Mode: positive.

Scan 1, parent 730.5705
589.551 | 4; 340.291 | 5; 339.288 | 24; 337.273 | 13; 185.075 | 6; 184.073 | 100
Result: The ion is C41H81NO7P+. Class: Glycerophospholipids. Estimated probability 1.00. Observed at 7.0 min.

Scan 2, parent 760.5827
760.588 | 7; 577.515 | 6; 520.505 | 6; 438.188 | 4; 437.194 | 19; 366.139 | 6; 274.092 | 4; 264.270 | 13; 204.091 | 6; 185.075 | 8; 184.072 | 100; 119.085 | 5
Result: PC 34:1, C42H82NO8P, [M+H]+; phosphatidylcholine by its class-specific fragments. Observed at 6.1 min.

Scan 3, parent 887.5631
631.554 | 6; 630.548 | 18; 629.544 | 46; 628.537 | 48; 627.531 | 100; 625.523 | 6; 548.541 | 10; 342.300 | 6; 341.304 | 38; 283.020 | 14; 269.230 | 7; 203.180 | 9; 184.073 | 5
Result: C47H84O13P+; most likely C47H83O13P as [M+H]+. No structure assigned. Class: Glycerophospholipids. Estimated probability 0.95. Observed at 7.8 min.

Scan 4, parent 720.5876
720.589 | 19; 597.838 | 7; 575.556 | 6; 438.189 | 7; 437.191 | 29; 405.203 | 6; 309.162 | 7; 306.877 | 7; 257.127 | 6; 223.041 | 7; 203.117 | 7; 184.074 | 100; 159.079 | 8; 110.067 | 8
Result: Level 3: PC O-32:0 | C40H82NO7P | [M+H]+. Observed at 5.8 min.

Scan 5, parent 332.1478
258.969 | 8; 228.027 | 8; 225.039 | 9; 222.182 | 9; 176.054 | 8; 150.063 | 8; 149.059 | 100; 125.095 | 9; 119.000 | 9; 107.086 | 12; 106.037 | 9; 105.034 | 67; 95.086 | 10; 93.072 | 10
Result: C18H18O5, seen as [M+NH4]+; assigned to Diethylene glycol dibenzoate, O=C(OCCOCCOC(=O)c1ccccc1)c1ccccc1. Class: Benzene and substituted derivatives. Estimated probability 0.91. Observed at 6.5 min.
Ranked candidates for C18H18O5 [M+NH4]+: Diethylene glycol dibenzoate, O=C(OCCOCCOC(=O)c1ccccc1)c1ccccc1 (0.91); other (0.09)

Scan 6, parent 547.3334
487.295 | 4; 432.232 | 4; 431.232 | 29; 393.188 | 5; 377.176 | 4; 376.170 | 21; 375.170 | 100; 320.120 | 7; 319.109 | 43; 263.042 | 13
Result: No annotation. Observed at 8.1 min.

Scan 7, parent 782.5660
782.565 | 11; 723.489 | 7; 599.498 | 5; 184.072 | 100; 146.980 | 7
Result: Peaks explained: 723.489 C39H73NaO8P+, 146.980 C2H5NaO4P+. The ion is C42H82NNaO8P+. Class: Glycerophospholipids. Estimated probability 0.97. Observed at 8.2 min.

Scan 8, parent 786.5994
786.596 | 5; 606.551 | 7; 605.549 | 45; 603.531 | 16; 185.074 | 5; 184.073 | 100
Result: Level 3: PC 36:2 | C44H84NO8P | [M+H]+. Observed at 6.3 min.

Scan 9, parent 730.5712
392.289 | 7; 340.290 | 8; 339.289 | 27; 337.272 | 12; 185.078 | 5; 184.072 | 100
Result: The ion is C41H81NO7P+. Class: Glycerophospholipids. Estimated probability 1.00. Observed at 6.6 min.

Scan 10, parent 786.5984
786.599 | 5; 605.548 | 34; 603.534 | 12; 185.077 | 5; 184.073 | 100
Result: Fragment formulas: 605.548 C39H73O4+, 603.534 C39H71O4+. Level 3: PC 36:2 | C44H84NO8P | [M+H]+. Observed at 6.8 min.

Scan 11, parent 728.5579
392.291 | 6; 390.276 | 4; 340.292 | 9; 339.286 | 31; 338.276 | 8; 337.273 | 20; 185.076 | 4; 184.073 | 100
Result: The ion is C41H79NO7P+. Class: Glycerophospholipids. Estimated probability 1.00. Observed at 7.3 min.

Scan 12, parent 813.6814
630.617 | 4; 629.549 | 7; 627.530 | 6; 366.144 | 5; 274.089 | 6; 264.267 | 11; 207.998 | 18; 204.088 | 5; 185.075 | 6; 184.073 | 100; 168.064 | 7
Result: Fragment formulas: 264.267 C18H34N+, 168.064 C8H10NO3+. Lipid: SM 42:2;O2 (C47H93N2O6P, [M+H]+). Sum composition; the individual chains are not resolved. Observed at 6.6 min.

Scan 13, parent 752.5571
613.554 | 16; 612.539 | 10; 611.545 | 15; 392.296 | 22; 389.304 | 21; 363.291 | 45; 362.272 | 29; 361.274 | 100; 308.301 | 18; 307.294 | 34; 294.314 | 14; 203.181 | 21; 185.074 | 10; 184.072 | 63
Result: The ion is C43H79NO7P+. Class: Glycerophospholipids. Estimated probability 0.99. Observed at 6.6 min.

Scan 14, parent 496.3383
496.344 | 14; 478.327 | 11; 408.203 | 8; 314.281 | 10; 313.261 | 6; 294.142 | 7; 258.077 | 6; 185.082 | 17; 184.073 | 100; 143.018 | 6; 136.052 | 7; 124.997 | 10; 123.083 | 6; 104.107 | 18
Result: Level 3: LPC 16:0 | C24H50NO7P | [M+H]+. Observed at 6.8 min.

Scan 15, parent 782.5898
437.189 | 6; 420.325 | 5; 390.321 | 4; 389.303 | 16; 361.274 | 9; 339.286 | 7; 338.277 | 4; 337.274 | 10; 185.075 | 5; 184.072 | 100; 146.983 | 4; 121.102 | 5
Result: Not annotated. Observed at 6.7 min.

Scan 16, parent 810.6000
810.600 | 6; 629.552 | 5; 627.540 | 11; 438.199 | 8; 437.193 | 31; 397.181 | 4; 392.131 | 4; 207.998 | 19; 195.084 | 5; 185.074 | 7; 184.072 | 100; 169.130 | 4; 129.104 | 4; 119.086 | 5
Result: Lipid: PC 38:4 (C46H84NO8P, [M+H]+). Observed at 6.1 min.

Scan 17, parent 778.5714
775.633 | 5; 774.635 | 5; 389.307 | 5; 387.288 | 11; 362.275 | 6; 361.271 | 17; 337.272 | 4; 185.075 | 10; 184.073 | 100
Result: Ion formula probably C45H81NO7P+. Class: Glycerophospholipids. Estimated probability 0.75. Observed at 7.0 min.

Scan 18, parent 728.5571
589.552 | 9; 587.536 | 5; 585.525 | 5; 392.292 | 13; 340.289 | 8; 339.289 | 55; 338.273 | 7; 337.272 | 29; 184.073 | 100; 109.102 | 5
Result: Assigned ions: 589.552 C39H73O3+, 585.525 C39H69O3+, 339.289 C21H39O3+, 337.272 C21H37O3+. The ion is C41H79NO7P+. Class: Glycerophospholipids. Estimated probability 1.00. Observed at 6.8 min.

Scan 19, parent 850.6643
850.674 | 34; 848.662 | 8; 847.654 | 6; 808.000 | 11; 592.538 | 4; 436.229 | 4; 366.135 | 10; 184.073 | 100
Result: Level 3: PC O-42:5 | C50H92NO7P | [M+H]+. Observed at 7.3 min.

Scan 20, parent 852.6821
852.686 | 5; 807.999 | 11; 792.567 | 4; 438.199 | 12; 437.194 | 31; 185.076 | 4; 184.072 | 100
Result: [M+H]+ of PC O-42:4, C50H94NO7P (rule-based lipid annotation). Observed at 6.7 min.

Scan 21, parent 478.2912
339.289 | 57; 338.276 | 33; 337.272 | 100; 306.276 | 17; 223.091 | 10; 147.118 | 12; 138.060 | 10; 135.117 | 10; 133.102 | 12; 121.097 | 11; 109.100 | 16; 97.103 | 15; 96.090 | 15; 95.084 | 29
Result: Level 3: LPE 18:2 | C23H44NO7P | [M+H]+. Observed at 6.3 min.

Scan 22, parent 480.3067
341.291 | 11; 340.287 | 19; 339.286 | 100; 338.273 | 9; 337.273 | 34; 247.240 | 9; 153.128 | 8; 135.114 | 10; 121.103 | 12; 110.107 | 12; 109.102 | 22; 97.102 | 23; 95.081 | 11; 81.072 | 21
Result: Fragments are those of a lysophosphatidylethanolamine. Mass fits LPE 18:1, C23H46NO7P, as [M+H]+. Observed at 6.5 min.

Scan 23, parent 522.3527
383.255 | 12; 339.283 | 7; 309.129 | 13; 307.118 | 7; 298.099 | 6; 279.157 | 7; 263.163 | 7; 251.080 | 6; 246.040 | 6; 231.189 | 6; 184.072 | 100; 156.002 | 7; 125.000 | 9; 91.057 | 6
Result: The ion is C26H53NO7P+. Class: Glycerophospholipids. Estimated probability 0.94. Observed at 6.1 min.

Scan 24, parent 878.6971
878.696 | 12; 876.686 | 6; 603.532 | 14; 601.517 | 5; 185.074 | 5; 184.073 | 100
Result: Fragment formulas: 603.532 C39H71O4+, 601.517 C39H69O4+. ether phosphatidylcholine; PC O-44:5; C52H96NO7P; [M+H]+. Observed at 7.8 min.

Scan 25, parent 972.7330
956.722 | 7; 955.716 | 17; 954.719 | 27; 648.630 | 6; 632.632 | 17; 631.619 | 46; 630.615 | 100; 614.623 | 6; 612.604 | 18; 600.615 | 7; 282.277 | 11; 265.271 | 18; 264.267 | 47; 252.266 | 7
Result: C54H102NO13+; most likely C54H101NO13 as [M+H]+. No structure assigned. Class: Sphingolipids. Estimated probability 0.97. Observed at 6.2 min.

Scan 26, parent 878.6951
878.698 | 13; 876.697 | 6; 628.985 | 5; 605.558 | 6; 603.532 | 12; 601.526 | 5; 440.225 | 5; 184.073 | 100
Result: [M+H]+ of PC O-44:5, C52H96NO7P (rule-based lipid annotation). Observed at 7.2 min.

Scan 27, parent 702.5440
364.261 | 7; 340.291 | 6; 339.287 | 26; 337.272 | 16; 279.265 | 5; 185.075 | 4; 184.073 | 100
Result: Peaks explained: 339.287 C21H39O3+, 337.272 C21H37O3+. The ion is C39H77NO7P+. Class: Glycerophospholipids. Estimated probability 0.96. Observed at 7.8 min.

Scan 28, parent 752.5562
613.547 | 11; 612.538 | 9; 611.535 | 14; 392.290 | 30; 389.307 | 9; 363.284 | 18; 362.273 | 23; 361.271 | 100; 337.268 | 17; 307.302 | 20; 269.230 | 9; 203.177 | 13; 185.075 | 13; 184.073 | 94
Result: The ion is C43H79NO7P+. Class: Glycerophospholipids. Estimated probability 0.99. Observed at 7.1 min.

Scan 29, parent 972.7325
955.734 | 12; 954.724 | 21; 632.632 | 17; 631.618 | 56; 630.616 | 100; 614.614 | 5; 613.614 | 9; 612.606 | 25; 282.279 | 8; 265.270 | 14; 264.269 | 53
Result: C54H102NO13+; most likely C54H101NO13 as [M+H]+. No structure assigned. Class: Sphingolipids. Estimated probability 0.98. Observed at 6.7 min.

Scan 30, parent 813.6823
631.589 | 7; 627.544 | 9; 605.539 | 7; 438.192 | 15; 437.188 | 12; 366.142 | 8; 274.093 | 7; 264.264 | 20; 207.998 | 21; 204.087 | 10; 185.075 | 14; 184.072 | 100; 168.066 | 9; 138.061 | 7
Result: [M+H]+ of SM 42:2;O2, C47H93N2O6P (rule-based lipid annotation). Sum composition; the individual chains are not resolved. Observed at 6.1 min.

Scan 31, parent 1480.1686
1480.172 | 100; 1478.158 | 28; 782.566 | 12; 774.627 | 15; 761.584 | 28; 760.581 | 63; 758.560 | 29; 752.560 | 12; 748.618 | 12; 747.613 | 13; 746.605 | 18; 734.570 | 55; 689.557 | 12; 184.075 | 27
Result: Unknown. Observed at 8.3 min.

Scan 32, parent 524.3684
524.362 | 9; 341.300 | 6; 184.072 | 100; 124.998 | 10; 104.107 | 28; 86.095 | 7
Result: Fragment formulas: 104.107 C5H14NO+, 86.095 C5H12N+. lysophosphatidylcholine; LPC 18:0; C26H54NO7P; [M+H]+. Observed at 7.4 min.

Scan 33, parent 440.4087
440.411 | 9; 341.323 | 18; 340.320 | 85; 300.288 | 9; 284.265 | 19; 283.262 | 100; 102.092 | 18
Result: C27H54NO3+; most likely C27H53NO3 as [M+H]+. No structure assigned. Class: Fatty Acyls. Estimated probability 0.97. Observed at 8.0 min.
Ranked candidates for C27H53NO3 [M+H]+: CCCCCCCCCCCCCCCC(=O)OCCN1C(C)(C)CC(O)CC1(C)C (in silico) (0.21); other (0.79)

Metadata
Source: Homo sapiens
MS platform: maXis
Clinical group: cystic fibrosis
Extract: ethyl acetate and methanol
Material: sputum
Method: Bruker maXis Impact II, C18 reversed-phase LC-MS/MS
Dataset: Longitudinal CF Sputum Samples
Keywords: Cystic Fibrosis
